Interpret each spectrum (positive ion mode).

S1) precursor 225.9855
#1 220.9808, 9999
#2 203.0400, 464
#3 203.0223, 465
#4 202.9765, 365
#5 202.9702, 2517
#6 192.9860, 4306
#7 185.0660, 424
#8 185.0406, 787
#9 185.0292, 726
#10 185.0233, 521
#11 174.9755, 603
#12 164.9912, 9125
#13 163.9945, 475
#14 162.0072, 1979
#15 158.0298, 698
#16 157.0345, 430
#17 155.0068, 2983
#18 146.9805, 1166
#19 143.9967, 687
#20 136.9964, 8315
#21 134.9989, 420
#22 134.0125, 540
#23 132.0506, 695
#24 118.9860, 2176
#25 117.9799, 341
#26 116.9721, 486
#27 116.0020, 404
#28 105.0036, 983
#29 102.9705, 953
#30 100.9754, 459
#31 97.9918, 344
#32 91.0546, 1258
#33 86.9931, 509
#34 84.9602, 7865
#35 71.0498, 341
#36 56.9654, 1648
Unknown. Retention 110 s.

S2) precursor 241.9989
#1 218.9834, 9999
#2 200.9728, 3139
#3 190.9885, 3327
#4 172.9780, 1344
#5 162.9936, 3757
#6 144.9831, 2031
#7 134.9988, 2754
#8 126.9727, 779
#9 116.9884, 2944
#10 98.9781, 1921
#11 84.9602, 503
Unknown. Retention 111 s.

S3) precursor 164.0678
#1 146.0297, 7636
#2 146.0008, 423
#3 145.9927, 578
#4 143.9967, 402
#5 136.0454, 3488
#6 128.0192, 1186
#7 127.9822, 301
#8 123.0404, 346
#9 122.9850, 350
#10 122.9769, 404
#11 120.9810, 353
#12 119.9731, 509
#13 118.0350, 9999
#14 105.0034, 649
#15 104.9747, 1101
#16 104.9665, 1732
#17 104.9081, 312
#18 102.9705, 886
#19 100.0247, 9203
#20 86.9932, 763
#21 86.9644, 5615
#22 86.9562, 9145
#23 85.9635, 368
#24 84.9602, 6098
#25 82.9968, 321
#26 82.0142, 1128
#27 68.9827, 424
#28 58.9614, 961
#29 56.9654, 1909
Unknown. Retention 106 s.

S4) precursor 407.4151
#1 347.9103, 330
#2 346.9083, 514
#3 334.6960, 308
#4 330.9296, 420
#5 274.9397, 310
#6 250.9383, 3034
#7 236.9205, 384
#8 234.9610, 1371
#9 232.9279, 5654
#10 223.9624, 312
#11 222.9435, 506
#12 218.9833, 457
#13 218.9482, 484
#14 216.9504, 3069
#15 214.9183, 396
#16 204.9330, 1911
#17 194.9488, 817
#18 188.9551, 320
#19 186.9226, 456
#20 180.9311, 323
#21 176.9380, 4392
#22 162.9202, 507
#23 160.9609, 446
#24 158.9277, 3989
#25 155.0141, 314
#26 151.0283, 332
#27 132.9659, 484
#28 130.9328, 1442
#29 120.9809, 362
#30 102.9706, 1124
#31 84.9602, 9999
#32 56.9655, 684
No annotation. Retention 110 s.

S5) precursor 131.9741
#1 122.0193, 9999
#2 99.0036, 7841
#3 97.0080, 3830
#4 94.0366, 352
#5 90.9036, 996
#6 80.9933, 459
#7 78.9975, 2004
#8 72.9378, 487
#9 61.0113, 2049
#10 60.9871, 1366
Unassigned. Retention 91 s.

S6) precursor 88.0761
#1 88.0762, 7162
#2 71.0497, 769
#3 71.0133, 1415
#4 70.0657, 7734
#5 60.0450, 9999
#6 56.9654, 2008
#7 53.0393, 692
C4H10NO+; most likely C4H9NO as [M+H]+. No structure assigned. Retention 88 s.
Candidates for C4H9NO [M+H]+, with the chance of each: N-ethylacetamide, CCNC(C)=O 0.41; 3-methylazetidin-2-ol, CC1CNC1O 0.06; 1-methylazetidin-2-ol, CN1CCC1O 0.06; 2-methylazetidin-2-ol, CC1(O)CCN1 0.04; something else 0.43
Assigned peaks: 53.0393 = C4H5+; 60.0450 = C2H6NO+; 70.0657 = C4H8N+; 71.0497 = C4H7O+; 88.0762 = precursor

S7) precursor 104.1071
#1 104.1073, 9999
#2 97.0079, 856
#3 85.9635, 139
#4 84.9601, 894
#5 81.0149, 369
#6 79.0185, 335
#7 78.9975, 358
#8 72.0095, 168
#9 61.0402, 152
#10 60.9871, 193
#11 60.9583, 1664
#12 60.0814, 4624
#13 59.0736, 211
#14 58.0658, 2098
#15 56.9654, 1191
The ion is C5H14NO+. Retention 89 s.
Assigned peaks: 58.0658 = C3H8N+; 60.0814 = C3H10N+; 104.1073 = precursor

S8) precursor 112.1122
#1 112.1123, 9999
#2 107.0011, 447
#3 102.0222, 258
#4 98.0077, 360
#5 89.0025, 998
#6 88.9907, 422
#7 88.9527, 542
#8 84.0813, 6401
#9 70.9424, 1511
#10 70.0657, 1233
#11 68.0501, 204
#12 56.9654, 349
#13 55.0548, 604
The ion is C7H14N+. Possibly formed in the source. Retention 96 s.
Assigned peaks: 55.0548 = C4H7+; 70.0657 = C4H8N+; 84.0813 = C5H10N+; 112.1123 = precursor

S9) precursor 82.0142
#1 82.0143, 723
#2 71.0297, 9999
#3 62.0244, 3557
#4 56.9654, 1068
Unassigned. Retention 113 s.

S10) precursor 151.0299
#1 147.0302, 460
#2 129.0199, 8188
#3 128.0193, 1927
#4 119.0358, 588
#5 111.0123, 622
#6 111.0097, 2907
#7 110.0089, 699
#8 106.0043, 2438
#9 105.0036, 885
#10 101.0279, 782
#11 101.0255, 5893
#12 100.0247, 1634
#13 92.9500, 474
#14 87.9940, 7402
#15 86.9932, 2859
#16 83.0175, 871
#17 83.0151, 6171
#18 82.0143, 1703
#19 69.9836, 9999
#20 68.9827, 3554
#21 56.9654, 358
No confident match or formula. Retention 103 s.

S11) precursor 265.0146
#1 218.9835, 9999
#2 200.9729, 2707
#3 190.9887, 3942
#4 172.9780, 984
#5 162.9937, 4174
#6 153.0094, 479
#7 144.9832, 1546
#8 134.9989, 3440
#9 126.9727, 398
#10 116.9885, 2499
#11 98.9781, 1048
Not annotated. Retention 112 s.

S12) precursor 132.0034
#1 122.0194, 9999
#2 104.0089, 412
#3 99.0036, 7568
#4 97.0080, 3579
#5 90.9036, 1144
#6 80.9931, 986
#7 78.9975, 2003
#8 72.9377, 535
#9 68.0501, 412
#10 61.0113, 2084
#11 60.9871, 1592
No annotation. Retention 88 s.

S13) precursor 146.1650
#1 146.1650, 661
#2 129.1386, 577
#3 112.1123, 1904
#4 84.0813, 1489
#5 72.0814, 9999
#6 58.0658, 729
[M+H]+, C7H19N3, C(CCN)CNCCCN, spermidine [level 2]. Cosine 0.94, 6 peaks. Retention 104 s.
Assigned peaks: 58.0658 = C3H8N+; 72.0814 = C4H10N+ (piece *CCCCN); 129.1386 = C7H17N2+; 146.1650 = precursor

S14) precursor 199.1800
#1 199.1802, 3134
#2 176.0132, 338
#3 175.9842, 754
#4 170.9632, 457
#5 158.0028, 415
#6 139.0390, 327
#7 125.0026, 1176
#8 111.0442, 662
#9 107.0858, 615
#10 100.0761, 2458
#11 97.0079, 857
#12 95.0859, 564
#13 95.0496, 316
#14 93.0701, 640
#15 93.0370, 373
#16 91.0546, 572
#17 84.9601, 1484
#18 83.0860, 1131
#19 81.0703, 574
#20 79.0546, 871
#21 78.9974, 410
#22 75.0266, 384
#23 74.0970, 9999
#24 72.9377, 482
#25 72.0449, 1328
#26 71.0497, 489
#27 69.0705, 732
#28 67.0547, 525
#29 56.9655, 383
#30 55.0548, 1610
C11H23N2O+; most likely C11H22N2O as [M+H]+. No structure assigned. Retention 87 s.
Candidates for C11H22N2O [M+H]+, with the chance of each: 3-cyclohexyl-1,1-diethylurea, CCN(CC)C(=O)NC1CCCCC1 0.22; 3-(cyclopentylmethyl)-1,1-diethylurea, CCN(CC)C(=O)NCC1CCCC1 0.04; something else 0.74
Assigned peaks: 55.0548 = C4H7+; 67.0547 = C5H7+; 69.0705 = C5H9+; 71.0497 = C4H7O+; 72.0449 = C3H6NO+; 74.0970 = C4H12N+; 79.0546 = C6H7+; 81.0703 = C6H9+; 83.0860 = C6H11+; 91.0546 = C7H7+; 93.0701 = C7H9+; 95.0859 = C7H11+; 100.0761 = C5H10NO+; 107.0858 = C8H11+; 199.1802 = precursor

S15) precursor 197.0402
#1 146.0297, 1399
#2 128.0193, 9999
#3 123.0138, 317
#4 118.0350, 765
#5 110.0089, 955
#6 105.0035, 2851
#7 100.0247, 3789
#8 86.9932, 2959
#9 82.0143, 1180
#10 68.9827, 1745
Unassigned. Retention 103 s.

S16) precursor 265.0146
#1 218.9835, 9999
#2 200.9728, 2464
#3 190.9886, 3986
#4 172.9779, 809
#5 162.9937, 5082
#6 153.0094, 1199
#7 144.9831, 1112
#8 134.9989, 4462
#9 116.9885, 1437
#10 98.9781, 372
Not annotated. Retention 101 s.

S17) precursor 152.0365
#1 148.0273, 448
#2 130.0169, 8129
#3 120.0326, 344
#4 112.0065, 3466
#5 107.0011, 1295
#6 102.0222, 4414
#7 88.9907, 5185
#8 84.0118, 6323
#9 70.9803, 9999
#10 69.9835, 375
Unknown. Retention 103 s.

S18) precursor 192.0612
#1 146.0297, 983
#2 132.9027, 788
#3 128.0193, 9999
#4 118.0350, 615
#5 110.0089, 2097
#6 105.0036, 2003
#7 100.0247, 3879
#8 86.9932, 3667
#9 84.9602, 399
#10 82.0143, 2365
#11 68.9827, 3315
Unknown. Retention 114 s.

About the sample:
Organism: Arabidopsis thaliana
MS platform: Q Exactive
Treatment: wounding
Method: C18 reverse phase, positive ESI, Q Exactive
Setting: far-red enriched light
Genotype: sulfotransferase 2a mutant
Extract: methanol-water (1:1)
Material: leaves
Time: 6 h after wounding
Study: Athaliana WT mutant 0-6h positive mode
